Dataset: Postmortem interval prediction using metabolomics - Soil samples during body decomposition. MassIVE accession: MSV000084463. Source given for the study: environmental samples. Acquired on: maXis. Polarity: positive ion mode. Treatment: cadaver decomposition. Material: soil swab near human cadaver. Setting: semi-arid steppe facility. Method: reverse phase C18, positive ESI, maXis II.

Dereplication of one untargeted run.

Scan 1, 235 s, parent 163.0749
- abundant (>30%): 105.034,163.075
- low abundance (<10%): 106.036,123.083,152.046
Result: Ion formula C10H11O2+; adduct and structure open.
Structure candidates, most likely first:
- Benzoylacetone, CC(=O)CC(=O)c1ccccc1 as [M+H]+, p=0.18
- Allyl benzoate, C=CCOC(=O)c1ccccc1 as [M+H]+, p=0.05
- 3-hydroxypropyl benzoate, O=C(OCCCO)c1ccccc1 as [M+H-H2O]+, p=0.04
- something else, p=0.73

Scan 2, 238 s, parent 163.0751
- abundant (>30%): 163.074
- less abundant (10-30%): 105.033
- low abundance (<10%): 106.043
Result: Ion formula C10H11O2+; adduct and structure open.
Structure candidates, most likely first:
- Benzoylacetone, CC(=O)CC(=O)c1ccccc1 as [M+H]+, p=0.15
- Allyl benzoate, C=CCOC(=O)c1ccccc1 as [M+H]+, p=0.15
- 3-hydroxypropyl benzoate, O=C(OCCCO)c1ccccc1 as [M+H-H2O]+, p=0.03
- something else, p=0.67

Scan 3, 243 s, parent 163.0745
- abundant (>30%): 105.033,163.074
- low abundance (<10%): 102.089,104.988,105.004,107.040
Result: Ion formula C10H11O2+; adduct and structure open. May be an in-source fragment.

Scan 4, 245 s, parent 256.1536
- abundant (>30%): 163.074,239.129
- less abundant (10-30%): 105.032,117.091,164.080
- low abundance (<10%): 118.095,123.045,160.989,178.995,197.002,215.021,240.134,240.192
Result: Peaks explained: 239.129 C13H19O4+, 163.074 C10H11O2+, 117.091 C6H13O2+, 105.032 C7H5O+. C13H22NO4+; most likely C13H18O4 as [M+NH4]+. No structure assigned. Likely class: Benzene and substituted derivatives.

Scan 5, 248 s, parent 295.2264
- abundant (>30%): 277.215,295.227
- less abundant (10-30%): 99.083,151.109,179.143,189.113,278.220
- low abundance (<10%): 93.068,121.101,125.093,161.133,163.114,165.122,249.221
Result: Fragment formulas: 277.215 C18H29O2+, 249.221 C17H29O+, 179.143 C12H19O+, 161.133 C12H17+. Ion formula C18H31O3+; adduct and structure open. Likely class: Fatty Acyls.

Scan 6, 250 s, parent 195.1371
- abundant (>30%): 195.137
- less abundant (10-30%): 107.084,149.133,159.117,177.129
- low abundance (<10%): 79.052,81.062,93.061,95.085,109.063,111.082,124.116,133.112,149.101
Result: Fragment formulas: 177.129 C12H17O+, 159.117 C12H15+, 149.133 C11H17+, 109.063 C7H9O+, 107.084 C8H11+, 95.085 C7H11+. Ion formula C12H19O2+; adduct and structure open.

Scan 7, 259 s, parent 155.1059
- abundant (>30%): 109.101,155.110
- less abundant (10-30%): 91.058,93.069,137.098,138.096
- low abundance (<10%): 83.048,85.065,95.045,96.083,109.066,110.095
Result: Assigned ions: 137.098 C9H13O+, 109.101 C8H13+, 93.069 C7H9+, 85.065 C5H9O+. C9H15O2+; most likely C9H14O2 as [M+H]+. No structure assigned.
Structure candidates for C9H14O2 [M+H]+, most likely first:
- 2-nonen-4-olide, CCCCCC1C=CC(=O)O1, p=0.43
- 2-butan-2-yl-2,3-dihydropyran-6-one, CCC(C)C1CC=CC(=O)O1, p=0.05
- 2-butyl-3-methyl-2H-furan-5-one, CCCCC1OC(=O)C=C1C, p=0.03
- something else, p=0.49

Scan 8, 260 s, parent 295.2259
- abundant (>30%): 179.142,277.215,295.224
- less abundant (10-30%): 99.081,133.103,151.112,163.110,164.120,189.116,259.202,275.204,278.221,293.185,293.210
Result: Assigned ions: 277.215 C18H29O2+, 179.142 C12H19O+, 151.112 C10H15O+, 99.081 C6H11O+. Ion formula C18H31O3+; adduct and structure open. Likely class: Fatty Acyls.

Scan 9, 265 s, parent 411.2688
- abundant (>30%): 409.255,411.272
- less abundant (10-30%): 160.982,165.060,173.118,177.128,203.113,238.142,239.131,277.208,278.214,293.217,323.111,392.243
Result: No annotation.

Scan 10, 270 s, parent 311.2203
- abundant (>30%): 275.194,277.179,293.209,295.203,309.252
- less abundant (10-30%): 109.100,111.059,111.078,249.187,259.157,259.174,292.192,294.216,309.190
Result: No annotation.

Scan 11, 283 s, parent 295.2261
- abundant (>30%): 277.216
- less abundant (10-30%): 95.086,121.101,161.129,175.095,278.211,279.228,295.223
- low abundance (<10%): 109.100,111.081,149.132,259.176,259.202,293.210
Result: Main product ions: 277.216 C18H29O2+, 121.101 C9H13+. Ion formula C18H31O3+; adduct and structure open. Likely class: Fatty Acyls.

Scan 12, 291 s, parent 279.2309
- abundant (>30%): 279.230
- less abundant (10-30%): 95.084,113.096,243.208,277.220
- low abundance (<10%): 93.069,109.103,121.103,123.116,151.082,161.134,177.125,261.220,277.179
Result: Assigned ions: 243.208 C18H27+, 95.084 C7H11+. Ion formula C18H31O2+; adduct and structure open.

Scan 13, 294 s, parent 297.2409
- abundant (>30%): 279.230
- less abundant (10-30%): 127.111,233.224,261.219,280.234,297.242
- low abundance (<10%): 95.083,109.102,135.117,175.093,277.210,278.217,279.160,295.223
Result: Assigned ions: 279.230 C18H31O2+, 261.219 C18H29O+. Ion formula C18H33O3+; adduct and structure open.

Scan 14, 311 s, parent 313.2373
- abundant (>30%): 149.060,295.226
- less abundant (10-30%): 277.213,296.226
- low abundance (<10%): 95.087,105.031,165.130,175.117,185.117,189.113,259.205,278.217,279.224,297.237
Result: Fragment formulas: 295.226 C18H31O3+, 277.213 C18H29O2+, 259.205 C18H27O+, 185.117 C10H17O3+, 149.060 C9H9O2+, 95.087 C7H11+. Ion formula C18H33O4+; adduct and structure open.

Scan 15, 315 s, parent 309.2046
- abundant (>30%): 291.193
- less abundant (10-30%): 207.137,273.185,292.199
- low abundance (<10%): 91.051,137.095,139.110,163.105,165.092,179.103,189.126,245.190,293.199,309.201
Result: Fragments: 291.193 C18H27O3+, 273.185 C18H25O2+, 207.137 C13H19O2+. Tentative composition C18H29O4+.

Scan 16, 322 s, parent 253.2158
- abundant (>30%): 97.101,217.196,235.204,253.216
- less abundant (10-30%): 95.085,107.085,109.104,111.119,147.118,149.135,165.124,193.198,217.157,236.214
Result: Main product ions: 235.204 C16H27O+, 217.196 C16H25+, 111.119 C8H15+, 97.101 C7H13+. Ion formula C16H29O2+; adduct and structure open.

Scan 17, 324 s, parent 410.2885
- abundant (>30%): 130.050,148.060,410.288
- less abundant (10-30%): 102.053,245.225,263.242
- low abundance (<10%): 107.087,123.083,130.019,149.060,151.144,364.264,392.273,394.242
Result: Fragment formulas: 148.060 C5H10NO4+, 130.050 C5H8NO3+. C23H40NO5+; most likely C23H39NO5 as [M+H]+. No structure assigned.

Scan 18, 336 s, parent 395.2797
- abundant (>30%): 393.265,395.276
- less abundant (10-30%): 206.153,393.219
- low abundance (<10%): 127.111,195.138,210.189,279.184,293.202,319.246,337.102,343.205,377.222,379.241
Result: No confident match or formula.

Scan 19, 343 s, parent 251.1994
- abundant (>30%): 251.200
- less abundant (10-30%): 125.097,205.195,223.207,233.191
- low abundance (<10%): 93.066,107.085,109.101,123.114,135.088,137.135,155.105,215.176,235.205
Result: Fragment formulas: 205.195 C15H25+, 125.097 C8H13O+. Ion formula C16H27O2+; adduct and structure open.

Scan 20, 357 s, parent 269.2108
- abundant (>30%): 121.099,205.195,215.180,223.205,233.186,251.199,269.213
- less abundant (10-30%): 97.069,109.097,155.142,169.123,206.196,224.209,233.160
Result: Main product ions: 251.199 C16H27O2+, 223.205 C15H27O+, 215.180 C16H23+, 205.195 C15H25+, 169.123 C10H17O2+, 155.142 C10H19O+. Ion formula C16H29O3+; adduct and structure open.

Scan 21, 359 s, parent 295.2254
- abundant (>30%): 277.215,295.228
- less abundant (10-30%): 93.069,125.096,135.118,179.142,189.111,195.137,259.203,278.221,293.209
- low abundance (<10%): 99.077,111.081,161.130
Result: Peaks explained: 277.215 C18H29O2+, 195.137 C12H19O2+. Ion formula C18H31O3+; adduct and structure open. Likely class: Fatty Acyls.

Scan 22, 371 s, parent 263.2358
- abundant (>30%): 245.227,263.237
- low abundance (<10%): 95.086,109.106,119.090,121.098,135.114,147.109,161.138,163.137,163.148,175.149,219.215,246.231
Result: Assigned ions: 245.227 C18H29+, 175.149 C13H19+, 163.148 C12H19+, 95.086 C7H11+. Ion formula C18H31O+; adduct and structure open.

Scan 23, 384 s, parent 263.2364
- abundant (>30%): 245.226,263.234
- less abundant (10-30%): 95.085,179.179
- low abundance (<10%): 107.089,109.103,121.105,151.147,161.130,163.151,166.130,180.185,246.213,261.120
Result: Ion formula C18H31O+; adduct and structure open.

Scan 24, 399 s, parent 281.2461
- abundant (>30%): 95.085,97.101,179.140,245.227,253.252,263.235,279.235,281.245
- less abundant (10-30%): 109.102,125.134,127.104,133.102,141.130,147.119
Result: Assigned ions: 263.235 C18H31O+, 245.227 C18H29+. Ion formula C18H33O2+; adduct and structure open.

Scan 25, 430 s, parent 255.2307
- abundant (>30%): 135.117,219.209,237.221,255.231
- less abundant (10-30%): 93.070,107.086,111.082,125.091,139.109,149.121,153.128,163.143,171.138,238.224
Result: Peaks explained: 237.221 C16H29O+, 219.209 C16H27+. Ion formula C16H31O2+; adduct and structure open.

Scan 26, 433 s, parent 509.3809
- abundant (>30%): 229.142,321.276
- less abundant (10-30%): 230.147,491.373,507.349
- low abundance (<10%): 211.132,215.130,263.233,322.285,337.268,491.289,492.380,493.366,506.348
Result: Fragment formulas: 321.276 C21H37O2+, 229.142 C12H21O4+. C30H53O6+; most likely C30H52O6 as [M+H]+. No structure assigned. Likely class: Fatty Acyls.

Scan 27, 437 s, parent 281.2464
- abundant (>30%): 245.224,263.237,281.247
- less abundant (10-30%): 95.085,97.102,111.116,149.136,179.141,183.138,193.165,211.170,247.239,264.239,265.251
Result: Peaks explained: 263.237 C18H31O+, 245.224 C18H29+. Ion formula C18H33O2+; adduct and structure open. Likely class: Fatty Acyls.

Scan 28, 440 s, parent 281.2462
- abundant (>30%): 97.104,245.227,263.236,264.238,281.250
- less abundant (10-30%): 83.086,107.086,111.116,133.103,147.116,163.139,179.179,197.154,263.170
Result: Main product ions: 263.236 C18H31O+, 245.227 C18H29+, 147.116 C11H15+, 111.116 C8H15+, 107.086 C8H11+, 83.086 C6H11+. Ion formula C18H33O2+; adduct and structure open. Likely class: Fatty Acyls.

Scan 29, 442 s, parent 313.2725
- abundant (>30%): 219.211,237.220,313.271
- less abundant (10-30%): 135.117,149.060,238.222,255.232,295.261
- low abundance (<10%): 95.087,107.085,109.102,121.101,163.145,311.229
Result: Ion formula C19H37O3+; adduct and structure open. Likely class: Fatty Acyls.

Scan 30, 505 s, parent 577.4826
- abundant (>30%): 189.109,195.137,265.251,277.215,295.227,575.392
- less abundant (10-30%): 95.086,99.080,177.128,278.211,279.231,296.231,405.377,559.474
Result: Assigned ions: 295.227 C18H31O3+, 277.215 C18H29O2+. Ion formula C36H65O5+; adduct and structure open.
